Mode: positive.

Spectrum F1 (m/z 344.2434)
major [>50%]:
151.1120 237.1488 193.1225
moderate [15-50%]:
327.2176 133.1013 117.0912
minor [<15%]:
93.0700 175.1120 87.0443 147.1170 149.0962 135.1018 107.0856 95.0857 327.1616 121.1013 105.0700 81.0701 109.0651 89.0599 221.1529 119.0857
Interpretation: Likely formula C18H30O5 ([M+NH4]+, ion C18H34NO5+). Confidence 1.00. RT 569 s.
Structure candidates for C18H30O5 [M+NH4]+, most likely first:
- CCC=CCC1C(=O)CCC1CC(=O)OCCOCCOCC (in silico): 0.16
- something else: 0.84
Fragment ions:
- 81.0701 = C6H9+
- 87.0443 = C4H7O2+
- 93.0700 = C7H9+
- 95.0857 = C7H11+
- 105.0700 = C8H9+
- 107.0856 = C8H11+
- 109.0651 = C7H9O+
- 117.0912 = C6H13O2+
- 135.1018 = C6H15O3+
- 147.1170 = C11H15+
- 151.1120 = C10H15O+
- 175.1120 = C12H15O+
- 327.2176 = C18H31O5+ (NH3 lost)

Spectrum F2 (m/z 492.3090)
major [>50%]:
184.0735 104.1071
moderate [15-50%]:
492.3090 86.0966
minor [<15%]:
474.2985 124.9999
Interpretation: [M+H]+ of LPC 16:2, C24H46NO7P (rule-based lipid annotation). RT 562 s.
Fragment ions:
- 86.0966 = C5H12N+
- 104.1071 = C5H14NO+
- 124.9999 = C2H6O4P+
- 184.0735 = C5H15NO4P+
- 474.2985 = C24H45NO6P+ (H2O lost)
- 492.3090 = precursor

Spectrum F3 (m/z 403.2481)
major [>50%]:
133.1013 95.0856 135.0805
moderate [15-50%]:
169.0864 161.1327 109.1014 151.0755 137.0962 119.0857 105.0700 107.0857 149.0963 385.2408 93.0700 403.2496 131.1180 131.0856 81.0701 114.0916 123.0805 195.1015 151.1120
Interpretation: Composition C24H35O5+; not identified further. Confidence 1.00. RT 565 s.
Fragment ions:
- 81.0701 = C6H9+
- 93.0700 = C7H9+
- 95.0856 = C7H11+
- 105.0700 = C8H9+
- 107.0857 = C8H11+
- 109.1014 = C8H13+
- 119.0857 = C9H11+
- 123.0805 = C8H11O+
- 135.0805 = C9H11O+
- 137.0962 = C9H13O+
- 151.0755 = C9H11O2+
- 151.1120 = C10H15O+
- 161.1327 = C12H17+
- 169.0864 = C9H13O3+
- 195.1015 = C11H15O3+
- 403.2496 = precursor

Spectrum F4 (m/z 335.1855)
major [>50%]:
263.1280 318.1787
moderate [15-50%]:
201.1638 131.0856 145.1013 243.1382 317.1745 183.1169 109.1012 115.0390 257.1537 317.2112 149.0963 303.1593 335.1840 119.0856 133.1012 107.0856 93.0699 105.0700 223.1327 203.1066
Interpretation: Composition C19H27O5+; not identified further. Confidence 0.98. RT 564 s.
Fragment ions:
- 93.0699 = C7H9+
- 105.0700 = C8H9+
- 107.0856 = C8H11+
- 109.1012 = C8H13+
- 115.0390 = C5H7O3+
- 119.0856 = C9H11+
- 183.1169 = C14H15+
- 201.1638 = C15H21+
- 203.1066 = C13H15O2+
- 223.1327 = C13H19O3+
- 243.1382 = C16H19O2+ (C3H8O3 lost)
- 257.1537 = C17H21O2+ (C2H6O3 lost)
- 263.1280 = C15H19O4+ (C4H8O lost)
- 303.1593 = C18H23O4+ (CH4O lost)
- 317.1745 = C19H25O4+ (H2O lost)
- 335.1840 = precursor

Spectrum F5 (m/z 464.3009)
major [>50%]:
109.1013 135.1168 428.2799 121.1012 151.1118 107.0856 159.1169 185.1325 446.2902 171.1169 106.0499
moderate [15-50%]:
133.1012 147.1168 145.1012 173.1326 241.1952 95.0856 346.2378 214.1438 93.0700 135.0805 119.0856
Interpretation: Composition C26H42NO6+; not identified further. Confidence 1.00. RT 563 s.
Fragment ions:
- 93.0700 = C7H9+
- 95.0856 = C7H11+
- 106.0499 = C3H8NO3+
- 107.0856 = C8H11+
- 109.1013 = C8H13+
- 119.0856 = C9H11+
- 135.0805 = C9H11O+
- 135.1168 = C10H15+
- 147.1168 = C11H15+
- 151.1118 = C10H15O+
- 159.1169 = C12H15+
- 171.1169 = C13H15+
- 173.1326 = C13H17+
- 185.1325 = C14H17+
- 214.1438 = C11H20NO3+
- 241.1952 = C18H25+
- 346.2378 = C21H32NO3+
- 428.2799 = C26H38NO4+ (2 H2O lost)
- 446.2902 = C26H40NO5+ (H2O lost)

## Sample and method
Source given for the study: Ocean Environmental Samples
Instrument: Q Exactive
Method: Q Exactive
Setting: ocean, CCE P2107 cruise
Title: 220420 CCEP2107JA EnvMetabOrbi
Accession: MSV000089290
